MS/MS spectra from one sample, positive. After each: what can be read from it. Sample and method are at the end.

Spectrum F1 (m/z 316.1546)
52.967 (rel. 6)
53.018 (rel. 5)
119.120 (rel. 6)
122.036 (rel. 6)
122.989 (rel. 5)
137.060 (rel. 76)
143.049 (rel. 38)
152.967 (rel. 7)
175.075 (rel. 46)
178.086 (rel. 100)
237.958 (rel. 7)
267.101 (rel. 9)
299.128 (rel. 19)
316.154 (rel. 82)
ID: Peaks explained: 299.128 C18H19O4+, 267.101 C17H15O3+, 178.086 C10H12NO2+, 175.075 C11H11O2+, 143.049 C10H7O+, 137.060 C8H9O2+. Composition C18H22NO4+; not identified further. Likely class: Isoquinolines and derivatives. Confidence 1.00. Eluted at 90 s.

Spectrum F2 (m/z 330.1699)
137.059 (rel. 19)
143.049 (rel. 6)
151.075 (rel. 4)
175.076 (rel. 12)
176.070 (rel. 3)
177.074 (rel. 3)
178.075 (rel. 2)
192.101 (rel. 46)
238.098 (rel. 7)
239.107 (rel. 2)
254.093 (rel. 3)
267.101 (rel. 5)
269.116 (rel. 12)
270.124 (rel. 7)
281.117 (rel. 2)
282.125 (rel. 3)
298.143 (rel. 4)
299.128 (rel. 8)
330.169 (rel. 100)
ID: Losses: CH5N (methylamine) to 299.128. C19H23NO4, [M+H]+: Reticuline or an isomer (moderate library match). COc1ccc(CC2c3cc(O)c(OC)cc3CCN2C)cc1O. Compound class: Organoheterocyclic compounds > Isoquinolines and derivatives. Eluted at 75 s.

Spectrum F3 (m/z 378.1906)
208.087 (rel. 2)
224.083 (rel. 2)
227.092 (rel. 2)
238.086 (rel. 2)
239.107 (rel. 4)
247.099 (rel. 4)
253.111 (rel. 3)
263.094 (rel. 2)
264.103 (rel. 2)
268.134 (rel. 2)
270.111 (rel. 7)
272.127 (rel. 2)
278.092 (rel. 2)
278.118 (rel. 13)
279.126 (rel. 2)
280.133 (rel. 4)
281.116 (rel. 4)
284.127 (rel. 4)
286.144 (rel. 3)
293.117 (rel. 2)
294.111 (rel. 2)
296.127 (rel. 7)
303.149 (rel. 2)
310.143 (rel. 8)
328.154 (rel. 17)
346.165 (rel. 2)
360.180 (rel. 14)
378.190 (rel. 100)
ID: Fragment formulas: 360.180 C20H26NO5+, 328.154 C19H22NO4+, 310.143 C19H20NO3+, 296.127 C18H18NO3+, 284.127 C17H18NO3+, 278.118 C18H16NO2+. C20H28NO6+; most likely C20H27NO6 as [M+H]+. No structure assigned. Confidence 0.98. Eluted at 71 s.

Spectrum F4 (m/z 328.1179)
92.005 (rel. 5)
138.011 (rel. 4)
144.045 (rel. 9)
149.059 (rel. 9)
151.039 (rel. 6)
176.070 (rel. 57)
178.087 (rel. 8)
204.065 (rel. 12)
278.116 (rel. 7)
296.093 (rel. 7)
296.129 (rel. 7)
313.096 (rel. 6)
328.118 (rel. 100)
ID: Assigned ions: 204.065 C11H10NO3+, 176.070 C10H10NO2+, 149.059 C9H9O2+, 144.045 C9H6NO+. C18H18NO5+; most likely C18H17NO5 as [M+H]+. No structure assigned. Confidence 0.96. Eluted at 82 s.
Ranked candidates for C18H17NO5 [M+H]+: COc1ccc(C(=O)C2=NCCc3cc(OC)c(O)cc32)cc1O (in silico): 0.09; COc1cc(C(=O)C2=NCCc3cc(OC)c(O)cc32)ccc1O (in silico): 0.06; COc1ccc(C(=O)C2=NCCc3cc(O)c(OC)cc32)cc1O: 0.06; not listed: 0.79

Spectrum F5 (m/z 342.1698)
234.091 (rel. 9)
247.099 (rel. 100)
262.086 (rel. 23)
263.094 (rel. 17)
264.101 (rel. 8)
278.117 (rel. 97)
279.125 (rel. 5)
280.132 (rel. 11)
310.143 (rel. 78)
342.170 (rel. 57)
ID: Assigned ions: 310.143 C19H20NO3+, 280.132 C18H18NO2+, 278.117 C18H16NO2+, 264.101 C17H14NO2+, 262.086 C17H12NO2+. Composition C20H24NO4+; not identified further. Confidence 0.99. Eluted at 79 s.

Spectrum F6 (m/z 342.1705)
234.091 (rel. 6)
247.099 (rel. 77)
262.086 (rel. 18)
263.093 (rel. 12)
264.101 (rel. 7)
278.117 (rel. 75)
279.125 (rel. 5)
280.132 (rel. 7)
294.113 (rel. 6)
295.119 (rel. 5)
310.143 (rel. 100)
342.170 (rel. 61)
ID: Fragment formulas: 310.143 C19H20NO3+, 280.132 C18H18NO2+, 278.117 C18H16NO2+, 264.101 C17H14NO2+, 262.086 C17H12NO2+, 247.099 C14H15O4+. Composition C20H24NO4+; not identified further. Confidence 0.99. Eluted at 97 s.

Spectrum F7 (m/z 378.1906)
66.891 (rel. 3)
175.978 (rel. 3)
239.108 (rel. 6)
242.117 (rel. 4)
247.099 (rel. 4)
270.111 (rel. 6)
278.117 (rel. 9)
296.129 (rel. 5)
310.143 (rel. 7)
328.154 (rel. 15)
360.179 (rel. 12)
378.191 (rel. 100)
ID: Peaks explained: 360.179 C20H26NO5+, 328.154 C19H22NO4+, 278.117 C18H16NO2+. C20H28NO6+; most likely C20H27NO6 as [M+H]+. No structure assigned. Confidence 0.96. Eluted at 73 s.

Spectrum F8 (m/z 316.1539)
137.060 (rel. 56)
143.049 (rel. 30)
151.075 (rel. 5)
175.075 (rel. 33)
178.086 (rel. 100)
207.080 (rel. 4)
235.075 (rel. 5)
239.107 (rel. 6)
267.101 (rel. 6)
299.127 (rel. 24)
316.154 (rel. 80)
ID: Main product ions: 299.127 C18H19O4+, 267.101 C17H15O3+, 178.086 C10H12NO2+, 175.075 C11H11O2+, 143.049 C10H7O+, 137.060 C8H9O2+. Composition C18H22NO4+; not identified further. Likely class: Isoquinolines and derivatives. Confidence 1.00. Eluted at 75 s.

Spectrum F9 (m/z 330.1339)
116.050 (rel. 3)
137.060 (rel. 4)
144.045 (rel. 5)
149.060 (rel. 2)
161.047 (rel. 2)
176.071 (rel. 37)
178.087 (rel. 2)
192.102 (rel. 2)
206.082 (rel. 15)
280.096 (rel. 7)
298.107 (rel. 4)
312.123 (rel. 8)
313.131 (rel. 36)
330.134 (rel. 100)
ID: Main product ions: 206.082 C11H12NO3+, 176.071 C10H10NO2+. Composition C18H20NO5+; not identified further. Confidence 0.96. Eluted at 84 s.

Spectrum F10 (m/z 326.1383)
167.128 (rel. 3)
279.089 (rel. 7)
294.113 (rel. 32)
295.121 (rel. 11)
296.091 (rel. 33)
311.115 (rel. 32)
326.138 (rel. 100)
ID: Fragments: 296.091 C17H14NO4+, 294.113 C18H16NO3+. Composition C19H20NO4+; not identified further. Confidence 0.99. Eluted at 71 s.

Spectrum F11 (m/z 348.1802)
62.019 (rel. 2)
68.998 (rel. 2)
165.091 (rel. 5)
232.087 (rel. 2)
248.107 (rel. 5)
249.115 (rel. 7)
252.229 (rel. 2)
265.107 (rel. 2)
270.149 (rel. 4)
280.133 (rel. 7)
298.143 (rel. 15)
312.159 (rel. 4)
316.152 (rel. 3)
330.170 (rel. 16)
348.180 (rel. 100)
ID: Peaks explained: 330.170 C19H24NO4+, 312.159 C19H22NO3+, 298.143 C18H20NO3+, 280.133 C18H18NO2+, 248.107 C17H14NO+, 165.091 C10H13O2+. C19H26NO5+; most likely C19H25NO5 as [M+H]+. No structure assigned. Confidence 0.98. Eluted at 71 s.

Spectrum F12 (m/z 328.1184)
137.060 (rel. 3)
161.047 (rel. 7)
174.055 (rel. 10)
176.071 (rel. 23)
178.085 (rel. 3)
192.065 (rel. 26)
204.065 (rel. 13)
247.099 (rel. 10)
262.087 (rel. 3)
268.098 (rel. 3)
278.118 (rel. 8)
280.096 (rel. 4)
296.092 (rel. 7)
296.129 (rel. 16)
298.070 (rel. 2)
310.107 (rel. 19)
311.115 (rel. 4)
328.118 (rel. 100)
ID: Fragment formulas: 310.107 C18H16NO4+, 192.065 C10H10NO3+, 176.071 C10H10NO2+. Tentative composition C18H18NO5+. Confidence 0.71. Eluted at 85 s.

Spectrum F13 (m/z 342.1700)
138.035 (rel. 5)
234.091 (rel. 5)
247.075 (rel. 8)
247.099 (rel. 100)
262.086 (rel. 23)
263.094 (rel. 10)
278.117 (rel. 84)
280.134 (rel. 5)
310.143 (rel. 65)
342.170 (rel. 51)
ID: Fragment formulas: 310.143 C19H20NO3+, 278.117 C18H16NO2+, 262.086 C17H12NO2+. Composition C20H24NO4+; not identified further. Confidence 0.99. Eluted at 81 s.

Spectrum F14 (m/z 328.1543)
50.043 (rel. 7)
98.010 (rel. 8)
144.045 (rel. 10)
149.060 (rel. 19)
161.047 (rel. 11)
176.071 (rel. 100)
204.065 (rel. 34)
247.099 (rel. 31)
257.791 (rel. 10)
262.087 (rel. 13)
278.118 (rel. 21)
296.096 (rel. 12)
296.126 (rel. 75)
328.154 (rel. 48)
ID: Main product ions: 296.126 C18H18NO3+, 278.118 C18H16NO2+, 204.065 C11H10NO3+, 176.071 C10H10NO2+. C19H22NO4+; most likely C19H21NO4 as [M+H]+. No structure assigned. Confidence 0.92. Eluted at 83 s.
Ranked candidates for C19H21NO4 [M+H]+: COC(=O)C1C(=O)C2=C(CC1C)NC(=O)CC2c1cccc(C)c1: 0.32; not listed: 0.68

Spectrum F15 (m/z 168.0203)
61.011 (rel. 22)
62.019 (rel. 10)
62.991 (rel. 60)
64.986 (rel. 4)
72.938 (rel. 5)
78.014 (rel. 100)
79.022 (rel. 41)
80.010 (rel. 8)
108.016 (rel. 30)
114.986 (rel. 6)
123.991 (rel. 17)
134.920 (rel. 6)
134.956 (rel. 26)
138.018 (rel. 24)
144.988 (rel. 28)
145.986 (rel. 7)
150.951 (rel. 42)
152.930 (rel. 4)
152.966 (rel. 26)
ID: Not annotated. Eluted at 78 s.

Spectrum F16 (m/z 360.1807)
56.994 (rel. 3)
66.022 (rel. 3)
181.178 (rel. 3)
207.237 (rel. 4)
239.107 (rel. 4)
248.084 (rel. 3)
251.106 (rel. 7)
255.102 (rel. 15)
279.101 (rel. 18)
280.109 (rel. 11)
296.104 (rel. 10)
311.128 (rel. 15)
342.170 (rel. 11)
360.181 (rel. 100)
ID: Fragments: 342.170 C20H24NO4+, 311.128 C19H19O4+, 279.101 C18H15O3+, 255.102 C16H15O3+, 251.106 C17H15O2+, 239.107 C16H15O2+. Composition C20H26NO5+; not identified further. Confidence 0.97. Eluted at 77 s.

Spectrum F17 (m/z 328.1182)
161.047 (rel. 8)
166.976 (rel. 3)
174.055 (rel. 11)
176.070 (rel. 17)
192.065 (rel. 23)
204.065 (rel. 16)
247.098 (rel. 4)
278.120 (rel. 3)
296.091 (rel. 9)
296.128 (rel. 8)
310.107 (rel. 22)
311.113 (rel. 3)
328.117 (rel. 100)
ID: Peaks explained: 310.107 C18H16NO4+, 192.065 C10H10NO3+, 176.070 C10H10NO2+. Tentative composition C18H18NO5+. Confidence 0.71. Eluted at 87 s.

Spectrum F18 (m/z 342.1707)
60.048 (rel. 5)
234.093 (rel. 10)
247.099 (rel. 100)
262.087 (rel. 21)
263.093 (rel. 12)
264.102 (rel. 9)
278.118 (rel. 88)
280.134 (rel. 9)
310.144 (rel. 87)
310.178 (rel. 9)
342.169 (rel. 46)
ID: Main product ions: 310.144 C19H20NO3+, 280.134 C18H18NO2+, 278.118 C18H16NO2+, 262.087 C17H12NO2+. Composition C20H24NO4+; not identified further. Confidence 0.99. Eluted at 77 s.

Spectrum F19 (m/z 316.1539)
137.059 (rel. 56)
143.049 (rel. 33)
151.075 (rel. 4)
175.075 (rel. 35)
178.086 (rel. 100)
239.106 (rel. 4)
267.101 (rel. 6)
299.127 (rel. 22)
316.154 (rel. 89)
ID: Fragment formulas: 299.127 C18H19O4+, 267.101 C17H15O3+, 178.086 C10H12NO2+, 175.075 C11H11O2+, 143.049 C10H7O+, 137.059 C8H9O2+. Composition C18H22NO4+; not identified further. Likely class: Isoquinolines and derivatives. Confidence 1.00. Eluted at 73 s.

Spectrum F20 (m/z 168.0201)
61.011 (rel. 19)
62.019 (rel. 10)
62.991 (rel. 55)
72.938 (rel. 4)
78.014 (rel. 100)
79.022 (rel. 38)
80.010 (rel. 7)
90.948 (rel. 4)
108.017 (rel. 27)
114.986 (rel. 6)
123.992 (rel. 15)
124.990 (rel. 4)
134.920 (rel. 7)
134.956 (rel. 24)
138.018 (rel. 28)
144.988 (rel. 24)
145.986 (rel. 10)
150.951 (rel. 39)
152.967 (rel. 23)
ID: No confident match or formula. Eluted at 83 s.

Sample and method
Instrument: LTQ Orbitrap
Preparation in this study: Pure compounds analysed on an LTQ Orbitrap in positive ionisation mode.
This injection: material: pure plant-derived natural compound; method: LTQ Orbitrap, positive mode; run type: standard
Title: MSMS-Chooser-[PF021361-STds]
Tags: Natural Products, Plant isolated compounds, Pure compounds
